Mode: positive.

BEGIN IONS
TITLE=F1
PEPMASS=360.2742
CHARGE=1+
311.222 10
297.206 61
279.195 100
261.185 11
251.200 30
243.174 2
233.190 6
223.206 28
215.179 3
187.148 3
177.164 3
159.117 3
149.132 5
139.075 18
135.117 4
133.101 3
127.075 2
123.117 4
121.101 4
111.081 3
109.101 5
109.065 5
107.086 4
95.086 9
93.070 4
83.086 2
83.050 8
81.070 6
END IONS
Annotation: Ion C19H38NO5+, likely [M+NH4]+ of C19H34O5; structure open. tR 634 s.
Peaks:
m/z 81.070 C6H9+
m/z 83.050 C5H7O+
m/z 95.086 C7H11+
m/z 109.065 C7H9O+
m/z 109.101 C8H13+
m/z 123.117 C9H15+
m/z 135.117 C10H15+
m/z 139.075 C8H11O2+
m/z 149.132 C11H17+
m/z 223.206 C15H27O+ loss of C4H11NO4
m/z 233.190 C16H25O+ loss of C3H13NO4
m/z 251.200 C16H27O2+ loss of C3H11NO3
m/z 261.185 C17H25O2+ loss of C2H13NO3
m/z 279.195 C17H27O3+ loss of C2H11NO2
m/z 297.206 C17H29O4+ loss of C2H9NO
m/z 311.222 C18H31O4+ loss of CH7NO

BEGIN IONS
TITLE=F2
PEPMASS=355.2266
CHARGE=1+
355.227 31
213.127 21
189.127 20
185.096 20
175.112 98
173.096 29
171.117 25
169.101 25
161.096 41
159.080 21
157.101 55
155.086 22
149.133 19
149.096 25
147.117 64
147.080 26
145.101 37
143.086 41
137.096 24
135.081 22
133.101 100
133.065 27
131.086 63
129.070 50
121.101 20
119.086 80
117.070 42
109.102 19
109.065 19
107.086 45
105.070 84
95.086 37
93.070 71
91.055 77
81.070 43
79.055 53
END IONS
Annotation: The ion is C23H31O3+. tR 637 s.
Peaks:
m/z 79.055 C6H7+
m/z 81.070 C6H9+
m/z 91.055 C7H7+
m/z 93.070 C7H9+
m/z 95.086 C7H11+
m/z 105.070 C8H9+
m/z 107.086 C8H11+
m/z 109.065 C7H9O+
m/z 109.102 C8H13+
m/z 117.070 C9H9+
m/z 119.086 C9H11+
m/z 129.070 C10H9+
m/z 133.065 C9H9O+
m/z 137.096 C9H13O+
m/z 143.086 C11H11+
m/z 147.080 C10H11O+
m/z 147.117 C11H15+
m/z 149.096 C10H13O+
m/z 149.133 C11H17+
m/z 155.086 C12H11+
m/z 157.101 C12H13+ loss of C11H18O3
m/z 159.080 C11H11O+ loss of C12H20O2
m/z 161.096 C11H13O+ loss of C12H18O2
m/z 169.101 C13H13+ loss of C10H18O3
m/z 171.117 C13H15+ loss of C10H16O3
m/z 173.096 C12H13O+ loss of C11H18O2
m/z 175.112 C12H15O+ loss of C11H16O2
m/z 185.096 C13H13O+ loss of C10H18O2
m/z 189.127 C13H17O+ loss of C10H14O2
m/z 213.127 C15H17O+ loss of C8H14O2
m/z 355.227 precursor

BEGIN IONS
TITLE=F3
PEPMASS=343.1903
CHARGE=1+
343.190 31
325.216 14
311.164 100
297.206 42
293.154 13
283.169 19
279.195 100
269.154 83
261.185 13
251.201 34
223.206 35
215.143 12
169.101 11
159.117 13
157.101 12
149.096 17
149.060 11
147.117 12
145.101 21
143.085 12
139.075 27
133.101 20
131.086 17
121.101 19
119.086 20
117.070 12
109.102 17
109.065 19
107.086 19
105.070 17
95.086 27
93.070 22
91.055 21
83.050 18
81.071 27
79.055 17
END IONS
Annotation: The ion is C21H27O4+. tR 636 s.
Peaks:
m/z 79.055 C6H7+
m/z 81.071 C6H9+
m/z 83.050 C5H7O+
m/z 91.055 C7H7+
m/z 93.070 C7H9+
m/z 95.086 C7H11+
m/z 105.070 C8H9+
m/z 107.086 C8H11+
m/z 109.065 C7H9O+
m/z 109.102 C8H13+
m/z 117.070 C9H9+
m/z 119.086 C9H11+
m/z 139.075 C8H11O2+
m/z 143.085 C11H11+
m/z 147.117 C11H15+ loss of C10H12O4
m/z 149.060 C9H9O2+ loss of C12H18O2
m/z 149.096 C10H13O+ loss of C11H14O3
m/z 157.101 C12H13+ loss of C9H14O4
m/z 159.117 C12H15+ loss of C9H12O4
m/z 169.101 C13H13+ loss of C8H14O4
m/z 215.143 C15H19O+ loss of C6H8O3
m/z 261.185 C17H25O2+ loss of C4H2O2
m/z 269.154 C18H21O2+ loss of C3H6O2
m/z 283.169 C19H23O2+ loss of C2H4O2
m/z 293.154 C20H21O2+ loss of CH6O2
m/z 311.164 C20H23O3+ loss of CH4O
m/z 343.190 precursor

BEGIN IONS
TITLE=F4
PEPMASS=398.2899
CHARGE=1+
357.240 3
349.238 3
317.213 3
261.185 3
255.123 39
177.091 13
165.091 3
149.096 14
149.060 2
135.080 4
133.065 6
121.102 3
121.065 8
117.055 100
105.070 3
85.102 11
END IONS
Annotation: Ion C22H40NO5+, likely [M+NH4]+ of C22H36O5; structure open. tR 660 s.
Peaks:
m/z 85.102 C6H13+
m/z 117.055 C5H9O3+
m/z 121.065 C8H9O+
m/z 133.065 C9H9O+
m/z 149.096 C10H13O+
m/z 177.091 C11H13O2+
m/z 255.123 C13H19O5+ loss of C9H21N

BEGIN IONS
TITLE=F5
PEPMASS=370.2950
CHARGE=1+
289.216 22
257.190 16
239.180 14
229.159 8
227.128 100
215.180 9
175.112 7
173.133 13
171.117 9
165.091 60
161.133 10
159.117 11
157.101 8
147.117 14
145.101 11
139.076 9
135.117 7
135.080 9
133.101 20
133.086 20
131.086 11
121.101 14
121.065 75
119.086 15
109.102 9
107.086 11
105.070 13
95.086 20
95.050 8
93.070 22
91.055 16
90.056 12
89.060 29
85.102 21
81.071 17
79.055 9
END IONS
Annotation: The ion is C21H40NO4+. tR 651 s.
Peaks:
m/z 79.055 C6H7+
m/z 81.071 C6H9+
m/z 85.102 C6H13+
m/z 91.055 C7H7+
m/z 93.070 C7H9+
m/z 95.050 C6H7O+
m/z 95.086 C7H11+
m/z 105.070 C8H9+
m/z 107.086 C8H11+
m/z 109.102 C8H13+
m/z 119.086 C9H11+
m/z 121.065 C8H9O+
m/z 135.117 C10H15+
m/z 139.076 C8H11O2+
m/z 147.117 C11H15+
m/z 157.101 C12H13+
m/z 159.117 C12H15+
m/z 161.133 C12H17+
m/z 165.091 C10H13O2+
m/z 171.117 C13H15+ loss of C8H25NO4
m/z 173.133 C13H17+ loss of C8H23NO4
m/z 175.112 C12H15O+ loss of C9H25NO3
m/z 227.128 C12H19O4+ loss of C9H21N
m/z 239.180 C18H23+ loss of C3H17NO4
m/z 257.190 C18H25O+ loss of C3H15NO3
m/z 289.216 C19H29O2+ loss of C2H11NO2

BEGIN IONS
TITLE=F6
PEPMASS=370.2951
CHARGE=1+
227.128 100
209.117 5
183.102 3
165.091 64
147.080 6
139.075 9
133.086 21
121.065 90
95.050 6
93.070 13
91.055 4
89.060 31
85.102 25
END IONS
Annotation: Ion C21H40NO4+, likely [M+NH4]+ of C21H36O4; structure open. Class: Phenol ethers. tR 637 s.
Structure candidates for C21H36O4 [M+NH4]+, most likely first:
CCCCCCC(C)(C)c1ccc(OCCOCCOCCO)cc1, p=0.29
none of these, p=0.71
Peaks:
m/z 85.102 C6H13+
m/z 93.070 C7H9+
m/z 95.050 C6H7O+
m/z 121.065 C8H9O+
m/z 139.075 C8H11O2+
m/z 147.080 C10H11O+
m/z 165.091 C10H13O2+
m/z 227.128 C12H19O4+ loss of C9H21N

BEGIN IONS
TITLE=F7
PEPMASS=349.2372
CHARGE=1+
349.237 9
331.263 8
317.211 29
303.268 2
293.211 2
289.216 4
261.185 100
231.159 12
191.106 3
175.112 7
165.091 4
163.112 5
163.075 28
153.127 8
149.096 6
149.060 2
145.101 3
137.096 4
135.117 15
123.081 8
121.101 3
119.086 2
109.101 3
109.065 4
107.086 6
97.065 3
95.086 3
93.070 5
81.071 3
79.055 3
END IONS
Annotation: The ion is C21H33O4+. tR 655 s.
Peaks:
m/z 93.070 C7H9+
m/z 107.086 C8H11+
m/z 135.117 C10H15+
m/z 149.096 C10H13O+
m/z 153.127 C10H17O+ loss of C11H16O3
m/z 163.075 C10H11O2+ loss of C11H22O2
m/z 163.112 C11H15O+ loss of C10H18O3
m/z 175.112 C12H15O+ loss of C9H18O3
m/z 231.159 C12H23O4+ loss of C9H10
m/z 261.185 C17H25O2+ loss of C4H8O2
m/z 289.216 C19H29O2+ loss of C2H4O2
m/z 317.211 C20H29O3+ loss of CH4O
m/z 349.237 precursor

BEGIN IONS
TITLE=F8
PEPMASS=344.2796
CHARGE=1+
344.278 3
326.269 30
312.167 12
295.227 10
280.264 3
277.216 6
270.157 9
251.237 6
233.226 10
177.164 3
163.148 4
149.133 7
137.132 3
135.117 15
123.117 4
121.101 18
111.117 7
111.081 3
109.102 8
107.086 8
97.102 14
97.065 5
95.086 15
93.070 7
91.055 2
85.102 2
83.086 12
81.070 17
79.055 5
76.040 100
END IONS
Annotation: The ion is C19H38NO4+. tR 632 s.
Peaks:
m/z 76.040 C2H6NO2+
m/z 79.055 C6H7+
m/z 81.070 C6H9+
m/z 83.086 C6H11+
m/z 93.070 C7H9+
m/z 95.086 C7H11+
m/z 97.065 C6H9O+
m/z 97.102 C7H13+
m/z 107.086 C8H11+
m/z 109.102 C8H13+
m/z 111.117 C8H15+
m/z 123.117 C9H15+
m/z 135.117 C10H15+
m/z 149.133 C11H17+ loss of C8H21NO4
m/z 163.148 C12H19+ loss of C7H19NO4
m/z 233.226 C17H29+ loss of C2H9NO4
m/z 251.237 C17H31O+ loss of C2H7NO3
m/z 277.216 C18H29O2+ loss of CH9NO2
m/z 295.227 C18H31O3+ loss of CH7NO
m/z 326.269 C19H36NO3+ loss of H2O
m/z 344.278 precursor

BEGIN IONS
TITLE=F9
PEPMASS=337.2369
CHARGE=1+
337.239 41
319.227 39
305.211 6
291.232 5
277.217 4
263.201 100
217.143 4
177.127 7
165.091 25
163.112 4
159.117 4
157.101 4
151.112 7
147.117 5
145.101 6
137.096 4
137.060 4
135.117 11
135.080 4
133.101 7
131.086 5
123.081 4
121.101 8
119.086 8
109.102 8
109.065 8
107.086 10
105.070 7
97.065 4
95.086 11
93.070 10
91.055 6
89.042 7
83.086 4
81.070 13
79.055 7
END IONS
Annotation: Ion C20H33O4+, likely [M+H]+ of C20H32O4; structure open. tR 639 s.
Peaks:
m/z 79.055 C6H7+
m/z 81.070 C6H9+
m/z 91.055 C7H7+
m/z 93.070 C7H9+
m/z 95.086 C7H11+
m/z 97.065 C6H9O+
m/z 105.070 C8H9+
m/z 107.086 C8H11+
m/z 109.065 C7H9O+
m/z 109.102 C8H13+
m/z 119.086 C9H11+
m/z 135.117 C10H15+
m/z 137.060 C8H9O2+
m/z 147.117 C11H15+ loss of C9H18O4
m/z 151.112 C10H15O+ loss of C10H18O3
m/z 165.091 C10H13O2+ loss of C10H20O2
m/z 177.127 C12H17O+ loss of C8H16O3
m/z 263.201 C17H27O2+ loss of C3H6O2
m/z 291.232 C19H31O2+ loss of CH2O2
m/z 305.211 C19H29O3+ loss of CH4O
m/z 319.227 C20H31O3+ loss of H2O
m/z 337.239 precursor

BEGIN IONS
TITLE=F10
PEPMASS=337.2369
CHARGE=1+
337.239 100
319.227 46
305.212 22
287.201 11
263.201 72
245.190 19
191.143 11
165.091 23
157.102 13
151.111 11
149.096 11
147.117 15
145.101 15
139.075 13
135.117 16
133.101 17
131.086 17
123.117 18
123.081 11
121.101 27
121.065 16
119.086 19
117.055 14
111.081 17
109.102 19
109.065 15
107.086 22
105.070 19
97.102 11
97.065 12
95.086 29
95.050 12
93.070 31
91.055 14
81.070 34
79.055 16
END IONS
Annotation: The ion is C20H33O4+. tR 647 s.
Peaks:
m/z 79.055 C6H7+
m/z 81.070 C6H9+
m/z 91.055 C7H7+
m/z 93.070 C7H9+
m/z 95.050 C6H7O+
m/z 95.086 C7H11+
m/z 97.065 C6H9O+
m/z 97.102 C7H13+
m/z 105.070 C8H9+
m/z 107.086 C8H11+
m/z 109.065 C7H9O+
m/z 109.102 C8H13+
m/z 111.081 C7H11O+
m/z 117.055 C5H9O3+
m/z 119.086 C9H11+
m/z 121.065 C8H9O+
m/z 123.117 C9H15+
m/z 135.117 C10H15+
m/z 139.075 C8H11O2+ loss of C12H22O2
m/z 147.117 C11H15+ loss of C9H18O4
m/z 149.096 C10H13O+ loss of C10H20O3
m/z 151.111 C10H15O+ loss of C10H18O3
m/z 157.102 C12H13+ loss of C8H20O4
m/z 165.091 C10H13O2+ loss of C10H20O2
m/z 191.143 C13H19O+ loss of C7H14O3
m/z 245.190 C17H25O+ loss of C3H8O3
m/z 263.201 C17H27O2+ loss of C3H6O2
m/z 287.201 C19H27O2+ loss of CH6O2
m/z 305.212 C19H29O3+ loss of CH4O
m/z 319.227 C20H31O3+ loss of H2O
m/z 337.239 precursor

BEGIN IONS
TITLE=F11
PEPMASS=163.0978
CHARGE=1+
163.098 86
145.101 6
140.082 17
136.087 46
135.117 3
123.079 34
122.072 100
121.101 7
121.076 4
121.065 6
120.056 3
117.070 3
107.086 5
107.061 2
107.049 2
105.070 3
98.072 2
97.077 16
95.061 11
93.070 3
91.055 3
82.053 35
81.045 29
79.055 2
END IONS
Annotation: The ion is C8H11N4+. tR 662 s.
Peaks:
m/z 81.045 C4H5N2+ loss of C4H6N2
m/z 95.061 C5H7N2+ loss of C3H4N2
m/z 97.077 C5H9N2+ loss of C3H2N2
m/z 121.076 C7H9N2+ loss of CH2N2
m/z 122.072 C6H8N3+ loss of C2H3N
m/z 136.087 C7H10N3+ loss of HCN
m/z 163.098 precursor

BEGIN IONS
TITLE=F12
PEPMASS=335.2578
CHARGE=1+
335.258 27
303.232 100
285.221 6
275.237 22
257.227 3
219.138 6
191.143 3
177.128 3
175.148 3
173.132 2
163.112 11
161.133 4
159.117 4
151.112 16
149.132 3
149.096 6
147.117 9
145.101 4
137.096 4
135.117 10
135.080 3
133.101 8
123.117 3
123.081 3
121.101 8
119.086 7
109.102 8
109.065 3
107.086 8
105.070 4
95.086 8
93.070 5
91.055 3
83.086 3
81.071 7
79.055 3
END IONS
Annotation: Ion C21H35O3+, likely [M+H]+ of C21H34O3; structure open. tR 652 s.
Peaks:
m/z 81.071 C6H9+
m/z 93.070 C7H9+
m/z 95.086 C7H11+
m/z 105.070 C8H9+
m/z 107.086 C8H11+
m/z 109.102 C8H13+
m/z 119.086 C9H11+
m/z 135.117 C10H15+
m/z 137.096 C9H13O+ loss of C12H22O2
m/z 147.117 C11H15+ loss of C10H20O3
m/z 149.096 C10H13O+ loss of C11H22O2
m/z 151.112 C10H15O+ loss of C11H20O2
m/z 161.133 C12H17+ loss of C9H18O3
m/z 163.112 C11H15O+ loss of C10H20O2
m/z 219.138 C14H19O2+ loss of C7H16O
m/z 275.237 C19H31O+ loss of C2H4O2
m/z 285.221 C20H29O+ loss of CH6O2
m/z 303.232 C20H31O2+ loss of CH4O
m/z 335.258 precursor

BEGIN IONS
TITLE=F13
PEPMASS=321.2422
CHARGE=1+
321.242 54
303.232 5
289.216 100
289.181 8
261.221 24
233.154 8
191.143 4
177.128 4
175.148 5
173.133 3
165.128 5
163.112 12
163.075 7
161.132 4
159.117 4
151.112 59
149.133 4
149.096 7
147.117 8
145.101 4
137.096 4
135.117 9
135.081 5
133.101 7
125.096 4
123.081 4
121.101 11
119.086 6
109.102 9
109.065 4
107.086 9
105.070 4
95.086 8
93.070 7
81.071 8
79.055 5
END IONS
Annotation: The ion is C20H33O3+. tR 648 s.
Peaks:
m/z 79.055 C6H7+
m/z 81.071 C6H9+
m/z 93.070 C7H9+
m/z 95.086 C7H11+
m/z 105.070 C8H9+
m/z 107.086 C8H11+
m/z 109.065 C7H9O+
m/z 109.102 C8H13+
m/z 119.086 C9H11+
m/z 125.096 C8H13O+ loss of C12H20O2
m/z 135.117 C10H15+ loss of C10H18O3
m/z 137.096 C9H13O+ loss of C11H20O2
m/z 147.117 C11H15+ loss of C9H18O3
m/z 149.096 C10H13O+ loss of C10H20O2
m/z 151.112 C10H15O+ loss of C10H18O2
m/z 159.117 C12H15+ loss of C8H18O3
m/z 161.132 C12H17+ loss of C8H16O3
m/z 163.075 C10H11O2+ loss of C10H22O
m/z 163.112 C11H15O+ loss of C9H18O2
m/z 165.128 C11H17O+ loss of C9H16O2
m/z 175.148 C13H19+ loss of C7H14O3
m/z 233.154 C15H21O2+ loss of C5H12O
m/z 261.221 C18H29O+ loss of C2H4O2
m/z 289.216 C19H29O2+ loss of CH4O
m/z 303.232 C20H31O2+ loss of H2O
m/z 321.242 precursor

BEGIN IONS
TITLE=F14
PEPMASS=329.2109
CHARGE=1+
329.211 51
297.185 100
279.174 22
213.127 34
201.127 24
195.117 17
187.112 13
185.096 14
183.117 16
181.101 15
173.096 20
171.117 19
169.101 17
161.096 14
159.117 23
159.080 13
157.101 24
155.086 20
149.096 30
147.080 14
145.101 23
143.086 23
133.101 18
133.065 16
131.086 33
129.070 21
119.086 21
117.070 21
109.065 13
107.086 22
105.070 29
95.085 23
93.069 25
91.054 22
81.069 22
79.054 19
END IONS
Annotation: The ion is C21H29O3+. tR 634 s.
Peaks:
m/z 79.054 C6H7+
m/z 81.069 C6H9+
m/z 91.054 C7H7+
m/z 93.069 C7H9+
m/z 95.085 C7H11+
m/z 105.070 C8H9+
m/z 107.086 C8H11+
m/z 109.065 C7H9O+
m/z 117.070 C9H9+
m/z 119.086 C9H11+
m/z 129.070 C10H9+
m/z 133.065 C9H9O+ loss of C12H20O2
m/z 143.086 C11H11+ loss of C10H18O3
m/z 147.080 C10H11O+ loss of C11H18O2
m/z 149.096 C10H13O+ loss of C11H16O2
m/z 155.086 C12H11+ loss of C9H18O3
m/z 157.101 C12H13+ loss of C9H16O3
m/z 159.080 C11H11O+ loss of C10H18O2
m/z 159.117 C12H15+ loss of C9H14O3
m/z 161.096 C11H13O+ loss of C10H16O2
m/z 169.101 C13H13+ loss of C8H16O3
m/z 171.117 C13H15+ loss of C8H14O3
m/z 173.096 C12H13O+ loss of C9H16O2
m/z 181.101 C14H13+ loss of C7H16O3
m/z 183.117 C14H15+ loss of C7H14O3
m/z 185.096 C13H13O+ loss of C8H16O2
m/z 187.112 C13H15O+ loss of C8H14O2
m/z 195.117 C15H15+ loss of C6H14O3
m/z 201.127 C14H17O+ loss of C7H12O2
m/z 213.127 C15H17O+ loss of C6H12O2
m/z 279.174 C20H23O+ loss of CH6O2
m/z 297.185 C20H25O2+ loss of CH4O
m/z 329.211 precursor

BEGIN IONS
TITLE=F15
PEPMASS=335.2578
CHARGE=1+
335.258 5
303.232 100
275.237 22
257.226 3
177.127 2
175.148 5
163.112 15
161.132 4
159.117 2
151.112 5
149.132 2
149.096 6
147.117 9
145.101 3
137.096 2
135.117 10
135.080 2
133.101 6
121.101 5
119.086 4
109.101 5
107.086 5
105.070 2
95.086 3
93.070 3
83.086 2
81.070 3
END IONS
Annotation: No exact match. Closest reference: a known compound, C=C1CCC2C(C)(C)CCCC2(C)C1CCC(=CC(=O)OC)COC(C)=O ([M+H]+ 377.2686), shifted by -42.0106 (-C2H2O). Likely C21H34O3, observed as [M+H]+. The formula is firmer than the structure. tR 657 s.
Peaks:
m/z 81.070 C6H9+
m/z 93.070 C7H9+
m/z 95.086 C7H11+
m/z 105.070 C8H9+
m/z 107.086 C8H11+
m/z 109.101 C8H13+
m/z 119.086 C9H11+
m/z 135.117 C10H15+
m/z 137.096 C9H13O+ loss of C12H22O2
m/z 147.117 C11H15+ loss of C10H20O3
m/z 149.132 C11H17+ loss of C10H18O3
m/z 151.112 C10H15O+ loss of C11H20O2
m/z 159.117 C12H15+ loss of C9H20O3
m/z 161.132 C12H17+ loss of C9H18O3
m/z 175.148 C13H19+ loss of C8H16O3
m/z 257.226 C19H29+ loss of C2H6O3
m/z 275.237 C19H31O+ loss of C2H4O2
m/z 303.232 C20H31O2+ loss of CH4O
m/z 335.258 precursor

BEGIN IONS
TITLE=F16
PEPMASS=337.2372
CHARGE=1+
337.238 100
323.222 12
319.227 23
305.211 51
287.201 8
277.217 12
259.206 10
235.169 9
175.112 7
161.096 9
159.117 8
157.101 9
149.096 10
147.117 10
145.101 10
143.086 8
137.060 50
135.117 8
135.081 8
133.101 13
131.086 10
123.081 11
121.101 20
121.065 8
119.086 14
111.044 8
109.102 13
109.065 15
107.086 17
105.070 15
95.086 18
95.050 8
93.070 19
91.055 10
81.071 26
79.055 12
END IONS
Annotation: The ion is C20H33O4+. tR 632 s.
Peaks:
m/z 79.055 C6H7+
m/z 81.071 C6H9+
m/z 91.055 C7H7+
m/z 93.070 C7H9+
m/z 95.050 C6H7O+
m/z 95.086 C7H11+
m/z 105.070 C8H9+
m/z 107.086 C8H11+
m/z 109.065 C7H9O+
m/z 109.102 C8H13+
m/z 111.044 C6H7O2+
m/z 119.086 C9H11+
m/z 121.065 C8H9O+
m/z 135.117 C10H15+
m/z 137.060 C8H9O2+
m/z 143.086 C11H11+ loss of C9H22O4
m/z 147.117 C11H15+ loss of C9H18O4
m/z 149.096 C10H13O+ loss of C10H20O3
m/z 157.101 C12H13+ loss of C8H20O4
m/z 159.117 C12H15+ loss of C8H18O4
m/z 161.096 C11H13O+ loss of C9H20O3
m/z 175.112 C12H15O+ loss of C8H18O3
m/z 235.169 C15H23O2+ loss of C5H10O2
m/z 259.206 C18H27O+ loss of C2H6O3
m/z 277.217 C18H29O2+ loss of C2H4O2
m/z 287.201 C19H27O2+ loss of CH6O2
m/z 305.211 C19H29O3+ loss of CH4O
m/z 319.227 C20H31O3+ loss of H2O
m/z 323.222 C19H31O4+ loss of CH2
m/z 337.238 precursor

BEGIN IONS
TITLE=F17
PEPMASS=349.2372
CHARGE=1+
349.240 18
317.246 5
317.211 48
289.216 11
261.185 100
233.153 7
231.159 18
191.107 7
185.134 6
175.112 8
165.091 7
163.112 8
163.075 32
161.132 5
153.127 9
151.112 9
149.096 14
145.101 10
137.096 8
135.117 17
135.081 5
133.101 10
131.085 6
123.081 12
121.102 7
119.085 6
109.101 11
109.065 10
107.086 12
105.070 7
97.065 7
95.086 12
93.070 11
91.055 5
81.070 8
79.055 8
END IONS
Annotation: The ion is C21H33O4+. tR 662 s.
Peaks:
m/z 79.055 C6H7+
m/z 81.070 C6H9+
m/z 91.055 C7H7+
m/z 93.070 C7H9+
m/z 95.086 C7H11+
m/z 97.065 C6H9O+
m/z 105.070 C8H9+
m/z 107.086 C8H11+
m/z 109.065 C7H9O+
m/z 109.101 C8H13+
m/z 119.085 C9H11+
m/z 135.117 C10H15+
m/z 137.096 C9H13O+
m/z 149.096 C10H13O+
m/z 151.112 C10H15O+ loss of C11H18O3
m/z 153.127 C10H17O+ loss of C11H16O3
m/z 161.132 C12H17+ loss of C9H16O4
m/z 163.075 C10H11O2+ loss of C11H22O2
m/z 163.112 C11H15O+ loss of C10H18O3
m/z 165.091 C10H13O2+ loss of C11H20O2
m/z 175.112 C12H15O+ loss of C9H18O3
m/z 191.107 C12H15O2+ loss of C9H18O2
m/z 231.159 C12H23O4+ loss of C9H10
m/z 233.153 C15H21O2+ loss of C6H12O2
m/z 261.185 C17H25O2+ loss of C4H8O2
m/z 289.216 C19H29O2+ loss of C2H4O2
m/z 317.211 C20H29O3+ loss of CH4O
m/z 349.240 precursor

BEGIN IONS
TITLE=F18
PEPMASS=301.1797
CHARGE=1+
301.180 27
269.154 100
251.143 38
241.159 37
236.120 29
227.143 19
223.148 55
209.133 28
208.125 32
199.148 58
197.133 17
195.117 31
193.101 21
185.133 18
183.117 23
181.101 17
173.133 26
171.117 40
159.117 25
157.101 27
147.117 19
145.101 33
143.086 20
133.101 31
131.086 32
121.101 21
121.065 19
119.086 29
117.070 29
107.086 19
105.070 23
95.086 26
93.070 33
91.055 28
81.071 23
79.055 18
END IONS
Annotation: The ion is C19H25O3+. tR 632 s.
Peaks:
m/z 79.055 C6H7+
m/z 81.071 C6H9+
m/z 91.055 C7H7+
m/z 93.070 C7H9+
m/z 95.086 C7H11+
m/z 105.070 C8H9+ loss of C11H16O3
m/z 107.086 C8H11+ loss of C11H14O3
m/z 117.070 C9H9+ loss of C10H16O3
m/z 119.086 C9H11+ loss of C10H14O3
m/z 121.065 C8H9O+ loss of C11H16O2
m/z 143.086 C11H11+ loss of C8H14O3
m/z 147.117 C11H15+ loss of C8H10O3
m/z 157.101 C12H13+ loss of C7H12O3
m/z 159.117 C12H15+ loss of C7H10O3
m/z 171.117 C13H15+ loss of C6H10O3
m/z 173.133 C13H17+ loss of C6H8O3
m/z 181.101 C14H13+ loss of C5H12O3
m/z 183.117 C14H15+ loss of C5H10O3
m/z 185.133 C14H17+ loss of C5H8O3
m/z 195.117 C15H15+ loss of C4H10O3
m/z 197.133 C15H17+ loss of C4H8O3
m/z 199.148 C15H19+ loss of C4H6O3
m/z 208.125 C16H16+•
m/z 209.133 C16H17+ loss of C3H8O3
m/z 223.148 C17H19+ loss of C2H6O3
m/z 227.143 C16H19O+ loss of C3H6O2
m/z 236.120 C17H16O+•
m/z 241.159 C17H21O+ loss of C2H4O2
m/z 251.143 C18H19O+ loss of CH6O2
m/z 269.154 C18H21O2+ loss of CH4O
m/z 301.180 precursor

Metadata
Source given for the study: environmental samples
Acquired on: Q Exactive
Method: positive mode
Material: seawater dissolved organic matter
Extract: PPL solid-phase extraction
Study: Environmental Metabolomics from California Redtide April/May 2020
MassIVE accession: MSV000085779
